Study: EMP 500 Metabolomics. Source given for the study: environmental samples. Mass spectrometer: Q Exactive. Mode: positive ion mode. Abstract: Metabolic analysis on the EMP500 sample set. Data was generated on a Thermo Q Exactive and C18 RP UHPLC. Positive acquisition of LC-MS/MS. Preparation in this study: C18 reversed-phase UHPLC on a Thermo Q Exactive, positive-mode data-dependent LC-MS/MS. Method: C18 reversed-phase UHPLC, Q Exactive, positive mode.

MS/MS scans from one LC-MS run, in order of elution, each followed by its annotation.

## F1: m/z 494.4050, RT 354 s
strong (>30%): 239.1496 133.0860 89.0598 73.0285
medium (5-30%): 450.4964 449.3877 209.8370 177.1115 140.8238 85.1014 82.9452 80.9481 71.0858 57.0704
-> Ion C26H56NO7+, likely [M+NH4]+ of C26H52O7; structure open. (p = 0.91).
Possible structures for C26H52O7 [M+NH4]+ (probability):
- 9% CCCCCCCCCCCCCCCOCCOCCOCCOCCOCCOC=O (in silico)
- 5% CCCCCCCCCCCCCCCC(=O)OCCOCCOCCOCCOCCO
- 86% not listed
Peaks:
- 57.0704: C4H9+
- 71.0858: C5H11+
- 73.0285: C3H5O2+
- 85.1014: C6H13+
- 239.1496: C10H23O6+

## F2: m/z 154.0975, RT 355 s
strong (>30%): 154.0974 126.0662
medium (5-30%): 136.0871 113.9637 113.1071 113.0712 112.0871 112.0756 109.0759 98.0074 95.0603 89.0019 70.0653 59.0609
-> Ion C7H12N3O+, likely [M+H]+ of C7H11N3O; structure open. (p = 0.85).
Possible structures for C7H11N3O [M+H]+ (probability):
- 23% N-Acetylhistamine, CC(=O)NCCc1c[nH]cn1
- 77% not listed
Peaks:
- 59.0609: C2H7N2+ (C5H5NO lost)
- 70.0653: C4H8N+ (C3H4N2O lost)
- 95.0603: C5H7N2+ (C2H5NO lost)
- 109.0759: C6H9N2+ (CH3NO lost)
- 112.0756: C6H10NO+ (CH2N2 lost)
- 112.0871: C5H10N3+ (C2H2O lost)
- 113.0712: C5H9N2O+ (C2H3N lost)
- 126.0662: C5H8N3O+ (C2H4 lost)
- 136.0871: C7H10N3+ (H2O lost)
- 154.0974: C7H12N3O+ precursor

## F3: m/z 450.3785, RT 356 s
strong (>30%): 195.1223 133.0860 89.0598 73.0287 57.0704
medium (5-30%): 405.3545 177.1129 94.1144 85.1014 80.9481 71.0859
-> Ion C24H52NO6+, likely [M+NH4]+ of C24H48O6; structure open. Class: Carboxylic acids and derivatives. (p = 0.98).
Possible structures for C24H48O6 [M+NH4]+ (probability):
- 20% CCCCCCCCCCCCCCCOCCOCCOCCOCCOC=O (in silico)
- 80% not listed
Peaks:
- 57.0704: C4H9+
- 71.0859: C5H11+
- 73.0287: C3H5O2+
- 85.1014: C6H13+
- 195.1223: C8H19O5+

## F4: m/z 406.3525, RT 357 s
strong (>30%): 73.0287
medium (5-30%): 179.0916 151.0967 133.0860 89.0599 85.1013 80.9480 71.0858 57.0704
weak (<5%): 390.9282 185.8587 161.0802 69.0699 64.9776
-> Ion C22H48NO5+, likely [M+NH4]+ of C22H44O5; structure open. (p = 0.91).
Possible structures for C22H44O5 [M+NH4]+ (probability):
- 16% CCCCCCCCCCCCCCCOCCOCCOCCOC=O (in silico)
- 84% not listed
Peaks:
- 57.0704: C4H9+
- 71.0858: C5H11+
- 73.0287: C3H5O2+
- 85.1013: C6H13+
- 151.0967: C6H15O4+
- 179.0916: C7H15O5+

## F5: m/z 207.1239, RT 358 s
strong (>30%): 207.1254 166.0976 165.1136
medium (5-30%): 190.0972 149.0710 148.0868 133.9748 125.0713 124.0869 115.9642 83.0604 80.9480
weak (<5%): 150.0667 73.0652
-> The ion is C10H15N4O+. (p = 1.00).
Peaks:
- 73.0652: C4H9O+
- 83.0604: C4H7N2+
- 124.0869: C6H10N3+ (C4H5NO lost)
- 125.0713: C6H9N2O+ (C4H6N2 lost)
- 148.0868: C8H10N3+ (C2H5NO lost)
- 149.0710: C8H9N2O+ (C2H6N2 lost)
- 165.1136: C8H13N4+ (C2H2O lost)
- 166.0976: C8H12N3O+ (C2H3N lost)
- 190.0972: C10H12N3O+ (NH3 lost)
- 207.1254: C10H15N4O+ precursor

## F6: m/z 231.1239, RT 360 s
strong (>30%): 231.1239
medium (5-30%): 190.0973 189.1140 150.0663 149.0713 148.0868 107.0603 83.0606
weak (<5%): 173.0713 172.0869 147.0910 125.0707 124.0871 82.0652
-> The ion is C12H15N4O+. (p = 1.00).
Peaks:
- 82.0652: C5H8N+
- 83.0606: C4H7N2+
- 107.0603: C6H7N2+
- 124.0871: C6H10N3+
- 125.0707: C6H9N2O+
- 147.0910: C9H11N2+ (C3H4N2O lost)
- 148.0868: C8H10N3+ (C4H5NO lost)
- 149.0713: C8H9N2O+ (C4H6N2 lost)
- 150.0663: C7H8N3O+ (C5H7N lost)
- 172.0869: C10H10N3+ (C2H5NO lost)
- 173.0713: C10H9N2O+ (C2H6N2 lost)
- 189.1140: C10H13N4+ (C2H2O lost)
- 190.0973: C10H12N3O+ (C2H3N lost)
- 231.1239: C12H15N4O+ precursor

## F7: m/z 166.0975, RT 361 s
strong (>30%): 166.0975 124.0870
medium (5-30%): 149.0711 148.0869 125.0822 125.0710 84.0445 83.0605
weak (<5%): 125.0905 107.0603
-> The ion is C8H12N3O+. (p = 0.99).
Peaks:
- 83.0605: C4H7N2+ (C4H5NO lost)
- 84.0445: C4H6NO+ (C4H6N2 lost)
- 124.0870: C6H10N3+ (C2H2O lost)
- 125.0710: C6H9N2O+ (C2H3N lost)
- 148.0869: C8H10N3+ (H2O lost)
- 149.0711: C8H9N2O+ (NH3 lost)
- 166.0975: C8H12N3O+ precursor

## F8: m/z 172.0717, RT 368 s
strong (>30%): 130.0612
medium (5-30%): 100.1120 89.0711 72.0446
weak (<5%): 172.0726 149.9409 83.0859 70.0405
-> Ion C6H10N3O3+, likely [M+H]+ of C6H9N3O3; structure open. (p = 0.92).
Possible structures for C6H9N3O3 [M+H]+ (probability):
- 11% 1-[2-(nitromethylidene)imidazolidin-1-yl]ethanone, CC(=O)N1CCNC1=C[N+](=O)[O-]
- 89% not listed
Peaks:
- 72.0446: C3H6NO+
- 89.0711: C3H9N2O+ (C3HNO2 lost)
- 130.0612: C4H8N3O2+ (C2H2O lost)
- 172.0726: C6H10N3O3+ precursor

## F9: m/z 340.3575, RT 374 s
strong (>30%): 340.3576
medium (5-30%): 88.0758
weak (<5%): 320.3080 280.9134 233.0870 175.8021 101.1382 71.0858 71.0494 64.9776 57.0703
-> Ion C22H46NO+, likely [M+H]+ of C22H45NO; structure open. (p = 0.98).
Possible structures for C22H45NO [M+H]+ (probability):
- 47% N-octadecylbutanamide, CCCCCCCCCCCCCCCCCCNC(=O)CCC
- 4% 2-methyl-N-octadecylpropanamide, CCCCCCCCCCCCCCCCCCNC(=O)C(C)C
- 49% not listed
Peaks:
- 57.0703: C4H9+
- 71.0494: C4H7O+
- 71.0858: C5H11+
- 88.0758: C4H10NO+
- 340.3576: C22H46NO+ precursor

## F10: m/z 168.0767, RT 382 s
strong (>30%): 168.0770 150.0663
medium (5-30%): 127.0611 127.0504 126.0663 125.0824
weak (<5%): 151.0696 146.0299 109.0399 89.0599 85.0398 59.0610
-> Ion C7H10N3O2+, likely [M+H]+ of C7H9N3O2; structure open. (p = 0.97).
Possible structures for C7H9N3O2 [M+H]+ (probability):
- 6% N-(6-methoxypyrimidin-4-yl)acetamide, COc1cc(NC(C)=O)ncn1
- 4% CC(=O)c1c(N)nc(C)[nH]c1=O (in silico)
- 3% N-(2-methyl-6-oxo-1H-pyrimidin-4-yl)acetamide, CC(=O)Nc1cc(=O)[nH]c(C)n1 (in silico)
- 87% not listed
Peaks:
- 59.0610: C2H7N2+
- 126.0663: C5H8N3O+ (C2H2O lost)
- 127.0504: C5H7N2O2+ (C2H3N lost)
- 150.0663: C7H8N3O+ (H2O lost)
- 168.0770: C7H10N3O2+ precursor

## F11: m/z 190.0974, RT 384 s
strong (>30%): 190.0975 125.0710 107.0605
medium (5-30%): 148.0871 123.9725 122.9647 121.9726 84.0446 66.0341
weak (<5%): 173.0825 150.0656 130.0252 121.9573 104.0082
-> Ion C10H12N3O+, likely [M+H]+ of C10H11N3O; structure open. (p = 0.91).
Possible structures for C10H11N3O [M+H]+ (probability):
- 20% Cc1cc(C)n2c(=O)cc(C)nc2n1 (in silico)
- 80% not listed
Peaks:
- 66.0341: C4H4N+
- 84.0446: C4H6NO+
- 107.0605: C6H7N2+ (C4H5NO lost)
- 125.0710: C6H9N2O+ (C4H3N lost)
- 148.0871: C8H10N3+ (C2H2O lost)
- 150.0656: C7H8N3O+ (C3H4 lost)
- 190.0975: C10H12N3O+ precursor

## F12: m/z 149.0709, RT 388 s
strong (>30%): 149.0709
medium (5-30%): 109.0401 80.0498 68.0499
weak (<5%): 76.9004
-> Ion C8H9N2O+, likely [M+H]+ of C8H8N2O; structure open. (p = 0.90).
Possible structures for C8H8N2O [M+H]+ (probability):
- 14% 5-pyrrol-1-yl-1,3-dihydropyrrol-2-one, O=C1CC=C(n2cccc2)N1
- 7% Cc1cnc2n1CC=CC2=O (in silico)
- 3% Cc1cnc2n1C=CCC2=O (in silico)
- 76% not listed
Peaks:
- 68.0499: C4H6N+ (C4H3NO lost)
- 80.0498: C5H6N+ (C3H3NO lost)
- 109.0401: C5H5N2O+ (C3H4 lost)
- 149.0709: C8H9N2O+ precursor
